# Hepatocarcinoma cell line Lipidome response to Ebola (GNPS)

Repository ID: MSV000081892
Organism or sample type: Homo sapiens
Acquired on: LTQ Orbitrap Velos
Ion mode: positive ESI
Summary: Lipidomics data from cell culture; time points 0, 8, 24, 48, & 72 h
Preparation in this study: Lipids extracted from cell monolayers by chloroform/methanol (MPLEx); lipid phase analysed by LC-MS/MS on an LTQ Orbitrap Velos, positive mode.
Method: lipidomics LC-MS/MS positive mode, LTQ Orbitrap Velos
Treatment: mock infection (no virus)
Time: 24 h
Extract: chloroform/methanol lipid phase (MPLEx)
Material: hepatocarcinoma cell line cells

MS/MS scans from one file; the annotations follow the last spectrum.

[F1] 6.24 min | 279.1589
279.1581 556 precursor
261.2220 158
261.1847 79
261.1479 45 C16H21O3+ (H2O lost)
243.2095 50
243.1400 46
233.1540 52 C15H21O2+ (CH2O2 lost)
203.1804 50
193.1600 61
191.1439 55 C13H19O+ (C3H4O3 lost)
177.1294 57
163.1118 48 C11H15O+ (C5H8O3 lost)
151.1483 54 C11H19+ (C5H4O4 lost)
149.1330 63 C11H17+ (C5H6O4 lost)
149.0236 999 C8H5O3+ (C8H18O lost)
139.1118 64 C9H15O+ (C7H8O3 lost)
137.0964 217 C9H13O+ (C7H10O3 lost)
123.1173 46 C9H15+ (C7H8O4 lost)
123.0807 73 C8H11O+ (C8H12O3 lost)
121.1010 81 C9H13+ (C7H10O4 lost)
109.1012 110 C8H13+ (C8H10O4 lost)
95.0857 55 C7H11+ (C9H12O4 lost)
[F2] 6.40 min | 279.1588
279.1583 336 precursor
261.2220 106
261.1847 66
261.1489 40 C16H21O3+ (H2O lost)
243.1387 57 C16H19O2+ (2 H2O lost)
233.1563 34
221.1131 27
193.1593 40 C13H21O+ (C3H2O3 lost)
191.1425 31
151.1475 29
151.1121 72 C10H15O+ (C6H8O3 lost)
149.0235 999 C8H5O3+ (C8H18O lost)
139.1117 55 C9H15O+ (C7H8O3 lost)
137.0961 138 C9H13O+ (C7H10O3 lost)
125.0963 31
123.1173 30
123.0802 39
121.1015 60 C9H13+ (C7H10O4 lost)
111.0795 29
109.1012 57 C8H13+ (C8H10O4 lost)
109.0654 35
95.0852 64 C7H11+ (C9H12O4 lost)
[F3] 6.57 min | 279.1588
279.1579 363 precursor
261.2220 136
261.1476 34
243.2112 37
233.1517 31
221.1180 33
219.1775 33
203.1802 41
193.1590 59 C13H21O+ (C3H2O3 lost)
191.1056 34
151.1118 39
149.0236 999 C8H5O3+ (C8H18O lost)
139.1120 50 C9H15O+ (C7H8O3 lost)
137.0964 143 C9H13O+ (C7H10O3 lost)
135.1176 37
133.1008 38
123.1171 64 C9H15+ (C7H8O4 lost)
123.0797 38
121.1012 49 C9H13+ (C7H10O4 lost)
115.0768 31
109.1013 72 C8H13+ (C8H10O4 lost)
95.0856 44 C7H11+ (C9H12O4 lost)
[F4] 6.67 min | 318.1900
318.1889 184 precursor
301.1620 29
283.1184 31
169.0856 85 C9H13O3+ (C6H15NO3 lost)
157.0861 556 C8H13O3+ (C7H15NO3 lost)
145.0501 67 C6H9O4+ (C9H19NO2 lost)
143.0704 47 C7H11O3+ (C8H17NO3 lost)
142.0995 34
141.0913 93 C8H13O2+ (C7H15NO4 lost)
137.0965 48 C9H13O+ (C6H15NO5 lost)
127.0756 62 C7H11O2+ (C8H17NO4 lost)
125.0597 61 C7H9O2+ (C8H19NO4 lost)
123.0808 82 C8H11O+ (C7H17NO5 lost)
119.0859 60 C9H11+ (C6H17NO6 lost)
115.0753 383 C6H11O2+
113.0596 110 C6H9O2+
111.0440 55 C6H7O2+
109.0640 45 C7H9O+
101.0596 153 C5H9O2+
99.0440 999 C5H7O2+
97.0646 460 C6H9O+
95.0852 55 C7H11+
[F5] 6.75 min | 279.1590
279.1576 331 precursor
270.3232 26
261.2221 89
261.1834 33
261.1451 30
243.2102 43
219.1724 22
196.9935 22
193.1597 33
177.1288 37
151.1333 24
151.1113 50 C10H15O+ (C6H8O3 lost)
149.0237 999 C8H5O3+ (C8H18O lost)
139.1122 50 C9H15O+ (C7H8O3 lost)
137.0966 145 C9H13O+ (C7H10O3 lost)
135.1167 31
123.1170 37
123.0803 31
121.1009 36
109.1008 55 C8H13+ (C8H10O4 lost)
107.0857 26
95.0849 25
[F6] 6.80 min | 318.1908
300.1948 57
300.1597 29
169.0862 62 C9H13O3+ (C6H15NO3 lost)
157.0861 400 C8H13O3+ (C7H15NO3 lost)
145.0498 48 C6H9O4+ (C9H19NO2 lost)
143.0711 31
141.0912 77 C8H13O2+ (C7H15NO4 lost)
137.0970 39
127.0755 57 C7H11O2+ (C8H17NO4 lost)
125.0960 35
125.0605 38
123.0806 73 C8H11O+ (C7H17NO5 lost)
115.0754 336 C6H11O2+
113.0597 60 C6H9O2+
111.0803 32
111.0443 49 C6H7O2+
109.1009 54 C8H13+
109.0645 53 C7H9O+
101.0597 133 C5H9O2+
99.0440 999 C5H7O2+
97.0647 428 C6H9O+
95.0853 82 C7H11+
[F7] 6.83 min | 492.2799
474.4071 111
473.3245 151
413.3039 99
403.3542 142
348.1096 97
268.9936 94
191.9958 92
141.0906 147 C8H13O2+
131.0705 590 C6H11O3+
123.0808 462 C8H11O+
121.1020 136 C9H13+
115.0753 452 C6H11O2+
113.0598 589 C6H9O2+
111.0803 327 C7H11O+
111.0108 98
109.0645 154 C7H9O+
101.0594 436 C5H9O2+
99.0799 113 C6H11O+
99.0439 999 C5H7O2+
97.0647 995 C6H9O+
95.0855 241 C7H11+
93.0702 110 C7H9+
[F8] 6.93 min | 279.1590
279.1580 329 precursor
261.2226 112
261.1476 33
261.1086 34
243.2121 43
219.1768 33
185.1292 27
177.1279 40 C12H17O+ (C4H6O3 lost)
151.1123 50 C10H15O+ (C6H8O3 lost)
149.1304 30
149.0235 999 C8H5O3+ (C8H18O lost)
139.1125 44 C9H15O+ (C7H8O3 lost)
139.0751 31
137.0961 131 C9H13O+ (C7H10O3 lost)
127.1125 27
123.1169 71 C9H15+ (C7H8O4 lost)
123.0806 72 C8H11O+ (C8H12O3 lost)
121.1008 69 C9H13+ (C7H10O4 lost)
109.8761 28
109.1096 29
109.1010 78 C8H13+ (C8H10O4 lost)
107.0859 29
[F9] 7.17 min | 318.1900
318.1900 163 precursor
203.0904 48
169.0861 37
165.0906 39
157.0862 578 C8H13O3+ (C7H15NO3 lost)
145.0501 60 C6H9O4+ (C9H19NO2 lost)
143.0699 32
141.0912 77 C8H13O2+ (C7H15NO4 lost)
137.0963 39
127.0758 43 C7H11O2+ (C8H17NO4 lost)
125.0600 60 C7H9O2+ (C8H19NO4 lost)
123.0806 77 C8H11O+ (C7H17NO5 lost)
121.1013 36
115.0754 336 C6H11O2+
113.0596 100 C6H9O2+
111.0804 45 C7H11O+
109.1011 48 C8H13+
109.0649 50 C7H9O+
101.0596 105 C5H9O2+
99.0440 999 C5H7O2+
97.0647 385 C6H9O+
95.0852 51 C7H11+
[F10] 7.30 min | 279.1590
279.1573 446 precursor
261.2227 87
261.1881 36
261.1488 39
221.1166 33
219.1382 31
215.1434 34
193.1587 32
191.1037 57
163.1117 30
151.1107 31
149.1345 30
149.0235 999 C8H5O3+ (C8H18O lost)
139.1114 33
137.0961 109 C9H13O+ (C7H10O3 lost)
123.1166 41 C9H15+ (C7H8O4 lost)
123.0804 36
121.1013 38
111.0798 47 C7H11O+ (C9H12O3 lost)
109.1013 68 C8H13+ (C8H10O4 lost)
109.0645 36
95.0853 44 C7H11+ (C9H12O4 lost)
[F11] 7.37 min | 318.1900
318.1877 153 precursor
301.1653 42 C15H25O6+ (NH3 lost)
283.1174 31
203.0904 47
179.1054 35
169.0863 61 C9H13O3+ (C6H15NO3 lost)
157.0860 593 C8H13O3+ (C7H15NO3 lost)
145.0499 57 C6H9O4+ (C9H19NO2 lost)
143.0712 38
141.0914 66 C8H13O2+ (C7H15NO4 lost)
137.0961 56 C9H13O+ (C6H15NO5 lost)
127.0751 76 C7H11O2+ (C8H17NO4 lost)
125.0600 60 C7H9O2+ (C8H19NO4 lost)
123.0803 54 C8H11O+ (C7H17NO5 lost)
115.0754 408 C6H11O2+
113.0598 112 C6H9O2+
111.0808 47 C7H11O+
109.0650 56 C7H9O+
101.0597 139 C5H9O2+
99.0440 999 C5H7O2+
97.0646 388 C6H9O+
95.0851 60 C7H11+
[F12] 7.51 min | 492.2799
474.3626 238
473.3626 193
473.2455 125
436.1765 155
404.3509 114
273.0047 106
253.8674 122
175.1137 177
169.0868 147 C9H13O3+
142.0978 116
141.0920 164 C8H13O2+
139.0764 152 C8H11O2+
131.0705 418 C6H11O3+
123.0808 353 C8H11O+
115.0754 543 C6H11O2+
113.0600 600 C6H9O2+
111.0803 414 C7H11O+
109.1008 221 C8H13+
101.0598 457 C5H9O2+
99.0439 999 C5H7O2+
97.0647 765 C6H9O+
95.0849 168 C7H11+
[F13] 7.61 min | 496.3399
496.3416 265 precursor
478.3310 126 C24H49NO6P+ (H2O lost)
313.2749 42 C19H37O3+ (C5H14NO4P lost)
258.1110 33
184.0739 999 C5H15NO4P+
104.1071 461 C5H14NO+
[F14] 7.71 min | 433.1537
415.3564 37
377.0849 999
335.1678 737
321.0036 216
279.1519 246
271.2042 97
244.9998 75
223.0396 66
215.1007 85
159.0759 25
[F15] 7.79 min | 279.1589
279.1573 477 precursor
261.2220 74
261.1849 47
261.1479 89 C16H21O3+ (H2O lost)
219.1718 33
193.1590 48 C13H21O+ (C3H2O3 lost)
191.1045 45
173.1346 36
161.1309 41
151.1122 67 C10H15O+ (C6H8O3 lost)
149.1329 66 C11H17+ (C5H6O4 lost)
149.0236 999 C8H5O3+ (C8H18O lost)
139.9923 32
139.1124 51 C9H15O+ (C7H8O3 lost)
137.0966 151 C9H13O+ (C7H10O3 lost)
125.0598 34
123.1175 53 C9H15+ (C7H8O4 lost)
123.0804 59 C8H11O+ (C8H12O3 lost)
121.1004 41 C9H13+ (C7H10O4 lost)
109.1010 86 C8H13+ (C8H10O4 lost)
109.0644 42 C7H9O+ (C9H14O3 lost)
95.0854 54 C7H11+ (C9H12O4 lost)
[F16] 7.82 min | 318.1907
203.0919 28
169.0867 48 C9H13O3+ (C6H15NO3 lost)
165.0914 24
157.0860 424 C8H13O3+ (C7H15NO3 lost)
155.1069 28
145.0496 70 C6H9O4+ (C9H19NO2 lost)
141.0913 78 C8H13O2+ (C7H15NO4 lost)
137.0964 36
127.0756 39
125.0596 44 C7H9O2+ (C8H19NO4 lost)
123.0807 87 C8H11O+ (C7H17NO5 lost)
115.0754 353 C6H11O2+
113.0598 91 C6H9O2+
111.0802 27
111.0443 49 C6H7O2+
109.1009 33
109.0648 48 C7H9O+
101.0596 157 C5H9O2+
99.0801 26
99.0439 999 C5H7O2+
97.0647 414 C6H9O+
95.0852 48 C7H11+
[F17] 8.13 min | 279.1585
279.1570 344 precursor
261.2220 44
261.1481 58 C16H21O3+ (H2O lost)
243.2110 55
243.1388 52 C16H19O2+ (2 H2O lost)
191.1053 62
177.1286 62
163.1122 63 C11H15O+ (C5H8O3 lost)
151.1126 78 C10H15O+ (C6H8O3 lost)
151.0748 60 C9H11O2+ (C7H12O2 lost)
149.1329 53 C11H17+ (C5H6O4 lost)
149.0236 999 C8H5O3+ (C8H18O lost)
139.1120 63 C9H15O+ (C7H8O3 lost)
137.0964 279 C9H13O+ (C7H10O3 lost)
135.1170 73 C10H15+ (C6H8O4 lost)
123.1173 51 C9H15+ (C7H8O4 lost)
123.0803 102 C8H11O+ (C8H12O3 lost)
121.1008 87 C9H13+ (C7H10O4 lost)
111.0802 48 C7H11O+ (C9H12O3 lost)
111.0442 45 C6H7O2+ (C10H16O2 lost)
109.1011 136 C8H13+ (C8H10O4 lost)
95.0853 80 C7H11+ (C9H12O4 lost)
[F18] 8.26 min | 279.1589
279.1574 439 precursor
261.2227 64
261.1820 38
261.1487 41 C16H21O3+ (H2O lost)
243.2112 41
243.1383 40 C16H19O2+ (2 H2O lost)
233.1543 39
219.1380 43 C14H19O2+ (C2H4O2 lost)
191.1064 41 C12H15O2+ (C4H8O2 lost)
177.1266 40
173.1318 38
151.1106 43
149.1336 47
149.0236 999 C8H5O3+ (C8H18O lost)
137.0964 111 C9H13O+ (C7H10O3 lost)
135.0812 41 C9H11O+ (C7H12O3 lost)
123.1167 34
123.0803 52 C8H11O+ (C8H12O3 lost)
121.1011 39
109.1013 66 C8H13+ (C8H10O4 lost)
109.0651 47 C7H9O+ (C9H14O3 lost)
95.0854 40 C7H11+ (C9H12O4 lost)
[F19] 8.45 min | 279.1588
279.1576 551 precursor
261.2223 90
261.1845 62
261.1481 51 C16H21O3+ (H2O lost)
261.1133 37
233.1525 39
221.1520 33
219.1370 40 C14H19O2+ (C2H4O2 lost)
219.0996 49
193.1596 43 C13H21O+ (C3H2O3 lost)
191.1055 69
177.1291 35
165.1268 34
149.1311 32
149.0235 999 C8H5O3+ (C8H18O lost)
137.1343 34
137.0964 124 C9H13O+ (C7H10O3 lost)
125.0964 29
123.1171 57 C9H15+ (C7H8O4 lost)
121.1013 51 C9H13+ (C7H10O4 lost)
109.1012 84 C8H13+ (C8H10O4 lost)
107.0862 31
[F20] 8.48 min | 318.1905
203.0916 28
169.0862 63 C9H13O3+ (C6H15NO3 lost)
157.0860 385 C8H13O3+ (C7H15NO3 lost)
145.0499 66 C6H9O4+ (C9H19NO2 lost)
143.0705 30
142.0987 38
141.0909 83 C8H13O2+ (C7H15NO4 lost)
137.0964 61 C9H13O+ (C6H15NO5 lost)
127.0757 30
125.0594 53 C7H9O2+ (C8H19NO4 lost)
123.0808 77 C8H11O+ (C7H17NO5 lost)
115.0754 346 C6H11O2+
113.0598 114 C6H9O2+
111.0804 46 C7H11O+
111.0439 58 C6H7O2+
109.1018 43 C8H13+
109.0648 59 C7H9O+
101.0597 123 C5H9O2+
99.0800 30
99.0440 999 C5H7O2+
97.0647 443 C6H9O+
95.0856 50 C7H11+
[F21] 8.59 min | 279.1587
279.1570 555 precursor
261.2207 117
261.1804 41
261.1459 67
243.2095 47
243.1398 72
233.1553 68
221.1175 46 C13H17O3+ (C3H6O lost)
205.1789 34
193.1584 60 C13H21O+ (C3H2O3 lost)
179.0045 41
177.1267 44 C12H17O+ (C4H6O3 lost)
173.1346 43
151.1119 65 C10H15O+ (C6H8O3 lost)
149.0235 999 C8H5O3+ (C8H18O lost)
139.1108 54
137.0965 165 C9H13O+ (C7H10O3 lost)
123.0808 74 C8H11O+ (C8H12O3 lost)
121.1016 79 C9H13+ (C7H10O4 lost)
113.0833 39
109.1006 86 C8H13+ (C8H10O4 lost)
95.0851 57 C7H11+ (C9H12O4 lost)
[F22] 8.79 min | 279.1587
279.1575 531 precursor
261.2221 103
261.1860 51
261.1525 40
261.1093 38
243.1369 43
237.7826 31
233.1535 36
219.1378 35
215.1433 26
191.1044 67
176.9663 28
159.1190 32
149.0236 999 C8H5O3+ (C8H18O lost)
139.1112 43 C9H15O+ (C7H8O3 lost)
137.1333 30
137.0967 143 C9H13O+ (C7H10O3 lost)
123.1176 44 C9H15+ (C7H8O4 lost)
123.0807 52 C8H11O+ (C8H12O3 lost)
121.1012 57 C9H13+ (C7H10O4 lost)
109.1013 64 C8H13+ (C8H10O4 lost)
109.0658 32
[F23] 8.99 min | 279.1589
279.1567 615 precursor
261.2223 91
261.1872 77
261.1484 78 C16H21O3+ (H2O lost)
261.1164 44
243.2129 43
233.1169 42 C14H17O3+ (C2H6O lost)
221.1178 54 C13H17O3+ (C3H6O lost)
201.1277 45 C14H17O+ (C2H6O3 lost)
191.1053 102
163.1123 42 C11H15O+ (C5H8O3 lost)
151.1121 60 C10H15O+ (C6H8O3 lost)
151.0756 53 C9H11O2+ (C7H12O2 lost)
149.1335 54 C11H17+ (C5H6O4 lost)
149.0236 999 C8H5O3+ (C8H18O lost)
139.1117 68 C9H15O+ (C7H8O3 lost)
137.0958 127 C9H13O+ (C7H10O3 lost)
123.1173 48 C9H15+ (C7H8O4 lost)
123.0803 104 C8H11O+ (C8H12O3 lost)
121.1014 62 C9H13+ (C7H10O4 lost)
111.0442 52 C6H7O2+ (C10H16O2 lost)
109.1011 113 C8H13+ (C8H10O4 lost)
[F24] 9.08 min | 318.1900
318.1891 236 precursor
301.1671 36
203.0932 36
169.0869 61 C9H13O3+ (C6H15NO3 lost)
165.0913 29
157.0862 528 C8H13O3+ (C7H15NO3 lost)
153.0908 33
145.0505 52 C6H9O4+ (C9H19NO2 lost)
141.0915 82 C8H13O2+ (C7H15NO4 lost)
137.0967 61 C9H13O+ (C6H15NO5 lost)
127.0753 48 C7H11O2+ (C8H17NO4 lost)
125.0601 54 C7H9O2+ (C8H19NO4 lost)
123.0807 101 C8H11O+ (C7H17NO5 lost)
115.0755 341 C6H11O2+
113.0597 86 C6H9O2+
111.0807 33
109.1014 57 C8H13+
109.0646 66 C7H9O+
101.0596 102 C5H9O2+
99.0440 999 C5H7O2+
97.0647 425 C6H9O+
95.0852 64 C7H11+
[F25] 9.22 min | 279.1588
279.1571 515 precursor
261.2230 73
261.1850 80
261.1478 68 C16H21O3+ (H2O lost)
261.1077 34
243.1360 37
221.1906 38
221.1147 49
219.1750 50
219.1001 42
193.1592 45 C13H21O+ (C3H2O3 lost)
191.1053 47
177.1281 35
151.1118 52 C10H15O+ (C6H8O3 lost)
149.0235 999 C8H5O3+ (C8H18O lost)
139.1120 56 C9H15O+ (C7H8O3 lost)
137.0960 144 C9H13O+ (C7H10O3 lost)
135.1181 41
123.1171 41 C9H15+ (C7H8O4 lost)
123.0813 36
121.1011 49 C9H13+ (C7H10O4 lost)
109.1017 49 C8H13+ (C8H10O4 lost)

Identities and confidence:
F1 (279.1589): Ion C16H23O4+, likely [M+H]+ of C16H22O4; structure open.
Structure candidates for C16H22O4 [M+H]+, most likely first: Dibutyl phthalate, CCCCOC(=O)c1ccccc1C(=O)OCCCC, p=30%; Diisobutyl phthalate, CC(C)COC(=O)c1ccccc1C(=O)OCC(C)C, p=7%; MEHP, CCCCC(CC)COC(=O)c1ccccc1C(=O)O, p=6%; Octyl hydrogen phthalate, CCCCCCCCOC(=O)c1ccccc1C(=O)O, p=5%; something else, p=52%
F2 (279.1588): Ion C16H23O4+, likely [M+H]+ of C16H22O4; structure open.
Structure candidates for C16H22O4 [M+H]+, most likely first: Dibutyl phthalate, CCCCOC(=O)c1ccccc1C(=O)OCCCC, p=30%; Diisobutyl phthalate, CC(C)COC(=O)c1ccccc1C(=O)OCC(C)C, p=7%; MEHP, CCCCC(CC)COC(=O)c1ccccc1C(=O)O, p=6%; Octyl hydrogen phthalate, CCCCCCCCOC(=O)c1ccccc1C(=O)O, p=5%; something else, p=52%
F3 (279.1588): Ion C16H23O4+, likely [M+H]+ of C16H22O4; structure open.
Structure candidates for C16H22O4 [M+H]+, most likely first: Dibutyl phthalate, CCCCOC(=O)c1ccccc1C(=O)OCCCC, p=30%; Diisobutyl phthalate, CC(C)COC(=O)c1ccccc1C(=O)OCC(C)C, p=7%; MEHP, CCCCC(CC)COC(=O)c1ccccc1C(=O)O, p=6%; Octyl hydrogen phthalate, CCCCCCCCOC(=O)c1ccccc1C(=O)O, p=5%; something else, p=52%
F4 (318.1900): Ion formula C15H28NO6+; adduct and structure open.
F5 (279.1590): Ion C16H23O4+, likely [M+H]+ of C16H22O4; structure open. Confidence 0.97.
Structure candidates for C16H22O4 [M+H]+, most likely first: Dibutyl phthalate, CCCCOC(=O)c1ccccc1C(=O)OCCCC, p=30%; Diisobutyl phthalate, CC(C)COC(=O)c1ccccc1C(=O)OCC(C)C, p=7%; MEHP, CCCCC(CC)COC(=O)c1ccccc1C(=O)O, p=6%; Octyl hydrogen phthalate, CCCCCCCCOC(=O)c1ccccc1C(=O)O, p=5%; something else, p=52%
F6 (318.1908): Ion formula C15H28NO6+; adduct and structure open. Confidence 0.99.
F7 (492.2799): Ion formula C23H42NO10+; adduct and structure open.
F8 (279.1590): Ion C16H23O4+, likely [M+H]+ of C16H22O4; structure open. Likely class: Benzene and substituted derivatives. Confidence 0.87.
Structure candidates for C16H22O4 [M+H]+, most likely first: Dibutyl phthalate, CCCCOC(=O)c1ccccc1C(=O)OCCCC, p=9%; Diisobutyl phthalate, CC(C)COC(=O)c1ccccc1C(=O)OCC(C)C, p=3%; Octyl hydrogen phthalate, CCCCCCCCOC(=O)c1ccccc1C(=O)O, p=3%; something else, p=85%
F9 (318.1900): Ion formula C15H28NO6+; adduct and structure open. Confidence 0.99.
F10 (279.1590): Ion C16H23O4+, likely [M+H]+ of C16H22O4; structure open. Likely class: Benzene and substituted derivatives.
Structure candidates for C16H22O4 [M+H]+, most likely first: Dibutyl phthalate, CCCCOC(=O)c1ccccc1C(=O)OCCCC, p=30%; Diisobutyl phthalate, CC(C)COC(=O)c1ccccc1C(=O)OCC(C)C, p=7%; MEHP, CCCCC(CC)COC(=O)c1ccccc1C(=O)O, p=6%; Octyl hydrogen phthalate, CCCCCCCCOC(=O)c1ccccc1C(=O)O, p=5%; something else, p=52%
F11 (318.1900): Ion formula C15H28NO6+; adduct and structure open.
F12 (492.2799): Ion formula C23H42NO10+; adduct and structure open.
F13 (496.3399): Level 3: LPC 16:0 | C24H50NO7P | [M+H]+.
F14 (433.1537): No annotation.
F15 (279.1589): Ion C16H23O4+, likely [M+H]+ of C16H22O4; structure open. Confidence 0.96.
Structure candidates for C16H22O4 [M+H]+, most likely first: Dibutyl phthalate, CCCCOC(=O)c1ccccc1C(=O)OCCCC, p=30%; Diisobutyl phthalate, CC(C)COC(=O)c1ccccc1C(=O)OCC(C)C, p=7%; MEHP, CCCCC(CC)COC(=O)c1ccccc1C(=O)O, p=6%; Octyl hydrogen phthalate, CCCCCCCCOC(=O)c1ccccc1C(=O)O, p=5%; something else, p=52%
F16 (318.1907): Ion C15H28NO6+, likely [M+NH4]+ of C15H24O6; structure open.
F17 (279.1585): Ion C16H23O4+, likely [M+H]+ of C16H22O4; structure open.
Structure candidates for C16H22O4 [M+H]+, most likely first: Dibutyl phthalate, CCCCOC(=O)c1ccccc1C(=O)OCCCC, p=30%; Diisobutyl phthalate, CC(C)COC(=O)c1ccccc1C(=O)OCC(C)C, p=7%; MEHP, CCCCC(CC)COC(=O)c1ccccc1C(=O)O, p=6%; Octyl hydrogen phthalate, CCCCCCCCOC(=O)c1ccccc1C(=O)O, p=5%; something else, p=52%
F18 (279.1589): Ion C16H23O4+, likely [M+H]+ of C16H22O4; structure open.
Structure candidates for C16H22O4 [M+H]+, most likely first: Dibutyl phthalate, CCCCOC(=O)c1ccccc1C(=O)OCCCC, p=30%; Diisobutyl phthalate, CC(C)COC(=O)c1ccccc1C(=O)OCC(C)C, p=7%; MEHP, CCCCC(CC)COC(=O)c1ccccc1C(=O)O, p=6%; Octyl hydrogen phthalate, CCCCCCCCOC(=O)c1ccccc1C(=O)O, p=5%; something else, p=52%
F19 (279.1588): Ion C16H23O4+, likely [M+H]+ of C16H22O4; structure open. Confidence 0.94.
Structure candidates for C16H22O4 [M+H]+, most likely first: Dibutyl phthalate, CCCCOC(=O)c1ccccc1C(=O)OCCCC, p=11%; Octyl hydrogen phthalate, CCCCCCCCOC(=O)c1ccccc1C(=O)O, p=4%; Diisobutyl phthalate, CC(C)COC(=O)c1ccccc1C(=O)OCC(C)C, p=4%; something else, p=81%
F20 (318.1905): Ion formula C15H28NO6+; adduct and structure open. Confidence 0.98.
F21 (279.1587): Ion C16H23O4+, likely [M+H]+ of C16H22O4; structure open. Confidence 0.96.
Structure candidates for C16H22O4 [M+H]+, most likely first: Dibutyl phthalate, CCCCOC(=O)c1ccccc1C(=O)OCCCC, p=30%; Diisobutyl phthalate, CC(C)COC(=O)c1ccccc1C(=O)OCC(C)C, p=7%; MEHP, CCCCC(CC)COC(=O)c1ccccc1C(=O)O, p=6%; Octyl hydrogen phthalate, CCCCCCCCOC(=O)c1ccccc1C(=O)O, p=5%; something else, p=52%
F22 (279.1587): Ion C16H23O4+, likely [M+H]+ of C16H22O4; structure open. Confidence 0.97.
Structure candidates for C16H22O4 [M+H]+, most likely first: Dibutyl phthalate, CCCCOC(=O)c1ccccc1C(=O)OCCCC, p=30%; Diisobutyl phthalate, CC(C)COC(=O)c1ccccc1C(=O)OCC(C)C, p=7%; MEHP, CCCCC(CC)COC(=O)c1ccccc1C(=O)O, p=6%; Octyl hydrogen phthalate, CCCCCCCCOC(=O)c1ccccc1C(=O)O, p=5%; something else, p=52%
F23 (279.1589): Ion C16H23O4+, likely [M+H]+ of C16H22O4; structure open.
Structure candidates for C16H22O4 [M+H]+, most likely first: Dibutyl phthalate, CCCCOC(=O)c1ccccc1C(=O)OCCCC, p=30%; Diisobutyl phthalate, CC(C)COC(=O)c1ccccc1C(=O)OCC(C)C, p=7%; MEHP, CCCCC(CC)COC(=O)c1ccccc1C(=O)O, p=6%; Octyl hydrogen phthalate, CCCCCCCCOC(=O)c1ccccc1C(=O)O, p=5%; something else, p=52%
F24 (318.1900): Ion C15H28NO6+, likely [M+NH4]+ of C15H24O6; structure open. Confidence 0.93.
F25 (279.1588): Ion C16H23O4+, likely [M+H]+ of C16H22O4; structure open.
Structure candidates for C16H22O4 [M+H]+, most likely first: Dibutyl phthalate, CCCCOC(=O)c1ccccc1C(=O)OCCCC, p=9%; Diisobutyl phthalate, CC(C)COC(=O)c1ccccc1C(=O)OCC(C)C, p=4%; Octyl hydrogen phthalate, CCCCCCCCOC(=O)c1ccccc1C(=O)O, p=3%; something else, p=84%
